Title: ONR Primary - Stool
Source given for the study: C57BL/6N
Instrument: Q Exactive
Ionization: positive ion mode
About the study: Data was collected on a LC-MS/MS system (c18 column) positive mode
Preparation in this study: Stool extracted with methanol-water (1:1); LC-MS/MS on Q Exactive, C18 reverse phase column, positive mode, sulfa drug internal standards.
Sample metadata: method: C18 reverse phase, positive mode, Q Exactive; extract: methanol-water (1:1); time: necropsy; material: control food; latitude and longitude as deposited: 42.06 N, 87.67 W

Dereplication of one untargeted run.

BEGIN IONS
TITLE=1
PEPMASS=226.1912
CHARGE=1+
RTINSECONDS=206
70.0654 597 C4H8N+
112.0868 24
152.1433 40 C10H18N+ loss of C2H6N2O
194.1651 699 C11H20N3+ loss of CH4O
195.1685 32
226.1914 999 C12H24N3O+ precursor
END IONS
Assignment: Likely formula C12H23N3O ([M+H]+, ion C12H24N3O+). Confidence 0.94.

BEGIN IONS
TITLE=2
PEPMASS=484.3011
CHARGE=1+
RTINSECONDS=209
70.0654 38 C4H8N+
71.0857 19 C5H11+
83.0603 32 C4H7N2+
84.0808 20 C5H10N+
86.0963 21 C5H12N+
95.0604 71 C5H7N2+
97.1010 22 C7H13+
109.1010 20 C8H13+
110.0713 468 C5H8N3+
112.0870 58 C5H10N3+
156.0768 223 C6H10N3O2+
158.1170 28 C8H16NO2+
420.2851 20 C23H38N3O4+ loss of CH2O2 + H2O
438.2959 230 C23H40N3O5+ loss of CH2O2
439.2972 27
440.3139 23
466.2917 30 C24H40N3O6+ loss of H2O
484.3016 999 C24H42N3O7+ precursor
END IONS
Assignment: Likely formula C24H41N3O7 ([M+H]+, ion C24H42N3O7+). Class: Carboxylic acids and derivatives. Confidence 0.81.

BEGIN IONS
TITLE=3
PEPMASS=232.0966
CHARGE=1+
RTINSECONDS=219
69.0338 36
81.0336 32
91.0542 48 C7H7+
93.0697 34
103.0541 35
105.0697 41 C8H9+
119.0855 49 C9H11+
129.0695 34
131.0487 34
131.0853 47 C10H11+
143.0854 47 C11H11+ loss of C2H3NO3
157.1013 102 C12H13+ loss of CHNO3
158.1082 38
184.0755 47 C12H10NO+ loss of CH4O2
185.1323 176
186.0912 999 C12H12NO+ loss of CH2O2
187.0945 48
232.0958 35 C13H14NO3+ precursor
END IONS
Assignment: Likely formula C13H13NO3 ([M+H]+, ion C13H14NO3+). Confidence 0.82.
Chance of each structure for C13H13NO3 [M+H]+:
  0.30 2-(furan-2-ylamino)-3-phenylpropanoic acid, O=C(O)C(Cc1ccccc1)Nc1ccco1
  0.09 6-hydroxy-2,3,4,9-tetrahydro-1H-carbazole-2-carboxylic acid, O=C(O)C1CCc2c([nH]c3ccc(O)cc23)C1
  0.06 O=C(O)C(Cc1ccccc1)N1CC=CC1=O (in silico)
  0.55 none of these

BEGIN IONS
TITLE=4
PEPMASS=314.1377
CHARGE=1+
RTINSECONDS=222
121.0648 326 C8H9O+
145.0284 270 C9H5O2+
151.0386 38
177.0545 999 C10H9O3+
178.0582 36
314.1376 158 C18H20NO4+ precursor
END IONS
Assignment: The ion is C18H20NO4+. Class: Phenols. Confidence 1.00.

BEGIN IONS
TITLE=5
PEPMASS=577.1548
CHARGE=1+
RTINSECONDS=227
59.0498 42 C3H7O+
69.0702 59 C5H9+
85.0285 72 C4H5O2+
97.0285 35
109.0284 36
109.1009 38
115.0754 47 C6H11O2+
121.1012 50 C9H13+
127.0390 57 C6H7O3+
147.1165 48 C11H15+
157.1013 83 C12H13+
159.1167 44 C12H15+
175.1117 35
253.1950 198 C19H25+
271.0598 999 C15H11O5+
271.2053 335
272.0631 79
415.3210 79
END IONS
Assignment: Likely formula C27H28O14 ([M+H]+, ion C27H29O14+). Confidence 0.84.

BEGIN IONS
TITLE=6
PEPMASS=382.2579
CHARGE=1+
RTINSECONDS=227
70.0655 25 C4H8N+
72.0809 14
81.0698 20 C6H9+
95.0855 18 C7H11+
109.1009 15
119.0854 14
145.0282 24 C9H5O2+
147.0439 35 C9H7O2+
149.1323 18 C11H17+
177.0546 69 C10H9O3+
178.0579 57
235.1440 15
262.2158 30 C17H28NO+
290.2112 429 C18H28NO2+ loss of C3H8O3
291.2183 32
308.2214 53 C18H30NO3+ loss of C3H6O2
364.2476 17
382.2586 999 C21H36NO5+ precursor
END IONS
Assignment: Ion formula probably C21H36NO5+. Confidence 0.59.

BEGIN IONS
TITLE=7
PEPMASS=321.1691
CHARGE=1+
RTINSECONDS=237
81.0336 347 C5H5O+
81.0702 523 C6H9+
93.0699 542 C7H9+
95.0491 389 C6H7O+
95.0854 560 C7H11+
107.0854 385 C8H11+
109.0285 357 C6H5O2+
109.0647 724 C7H9O+
109.1011 394 C8H13+
149.0596 409 C9H9O2+
158.0273 390
163.0754 394 C10H11O2+
177.0546 483 C10H9O3+
193.0637 420
261.1478 623 C16H21O3+ loss of C2H4O2
275.1631 470 C17H23O3+ loss of CH2O2
303.1590 999 C18H23O4+ loss of H2O
321.1680 891 C18H25O5+ precursor
END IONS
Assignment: The ion is C18H25O5+. Confidence 0.99.

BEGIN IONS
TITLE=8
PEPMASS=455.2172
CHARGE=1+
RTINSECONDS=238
95.0856 39
109.1011 30
144.1019 139 C7H14NO2+
145.0284 226 C9H5O2+
177.0546 999 C10H9O3+
178.0580 39
279.1700 274 C15H23N2O3+
END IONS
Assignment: Likely formula C25H30N2O6 ([M+H]+, ion C25H31N2O6+). Class: Cinnamic acids and derivatives. Confidence 0.96.
Chance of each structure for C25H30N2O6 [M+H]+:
  0.21 COc1cc(C=CC(=O)NCCCCCNC(=O)C=Cc2ccc(O)c(OC)c2)ccc1O (in silico)
  0.79 none of these

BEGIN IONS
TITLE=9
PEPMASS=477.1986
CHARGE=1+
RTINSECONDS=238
70.0654 17 C4H8N+
81.0702 16 C6H9+
84.0807 25 C5H10N+
85.0646 15 C5H9O+
86.0962 41 C5H12N+
95.0852 19 C7H11+
104.1070 24 C5H14NO+
105.0334 52 C7H5O+
133.0317 85
137.0963 16 C9H13O+
150.0774 18
152.0571 31
181.0496 85 C9H9O4+
184.0728 49 C10H11NNaO+
190.0711 50 C7H12NO5+
301.0701 312 C16H13O6+
302.0729 16
477.1991 999 C25H30N2NaO6+ precursor
END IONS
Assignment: Likely formula C25H30N2O6 ([M+Na]+, ion C25H30N2NaO6+). Class: Cinnamic acids and derivatives. Another ion of the same compound would help confirm this. Confidence 0.93.

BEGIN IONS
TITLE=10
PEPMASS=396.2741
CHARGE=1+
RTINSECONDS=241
67.0545 11 C5H7+
68.0497 11 C4H6N+
81.0700 8
87.0441 46 C4H7O2+
95.0853 9 C7H11+
109.1011 11 C8H13+
138.1276 40 C9H16N+
182.1172 9 C10H16NO2+
253.1950 9 C19H25+
264.1956 10 C16H26NO2+
264.2319 8 C17H30NO+
267.1197 8
292.2266 202 C18H30NO2+
293.2313 14
310.2370 138 C18H32NO3+ loss of C4H6O2
311.2396 11
368.2426 12 C20H34NO5+ loss of C2H4
396.2744 999 C22H38NO5+ precursor
END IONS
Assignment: Ion formula probably C22H38NO5+. Confidence 0.77.

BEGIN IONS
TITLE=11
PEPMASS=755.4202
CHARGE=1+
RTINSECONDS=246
69.0338 82 C4H5O+
85.0284 788 C4H5O2+
85.0648 87 C5H9O+
97.0284 202 C5H5O2+
107.0855 84 C8H11+
109.1011 127 C8H13+
113.0595 83 C6H9O2+
121.1011 128 C9H13+
127.0388 297 C6H7O3+
133.1012 95 C10H13+
145.0495 318 C6H9O4+
145.1008 80 C11H13+
147.1167 177 C11H15+
157.1012 316 C12H13+
159.1168 140 C12H15+
253.1948 999 C19H25+
271.2052 438 C19H27O+
413.3046 80 C27H41O3+
END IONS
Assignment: Likely formula C39H62O14 ([M+H]+, ion C39H63O14+). Class: Steroids and steroid derivatives. Confidence 0.98.

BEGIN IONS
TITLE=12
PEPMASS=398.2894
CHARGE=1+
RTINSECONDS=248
70.0654 276 C4H8N+
71.0858 75 C5H11+
81.0699 54 C6H9+
84.0808 51 C5H10N+
95.0855 86 C7H11+
98.0964 198 C6H12N+
99.0804 55 C6H11O+
107.0854 70 C8H11+
109.1010 80 C8H13+
112.0756 514 C6H10NO+
114.0912 58 C6H12NO+
133.1009 52 C10H13+
173.1173 58 C9H17O3+
186.1486 193 C10H20NO2+
196.1695 317 C12H22NO+
284.1851 316 C15H26NO4+
380.2786 74 C22H38NO4+ loss of H2O
398.2897 999 C22H40NO5+ precursor
END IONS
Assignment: Ion formula probably C22H40NO5+. Confidence 0.81.
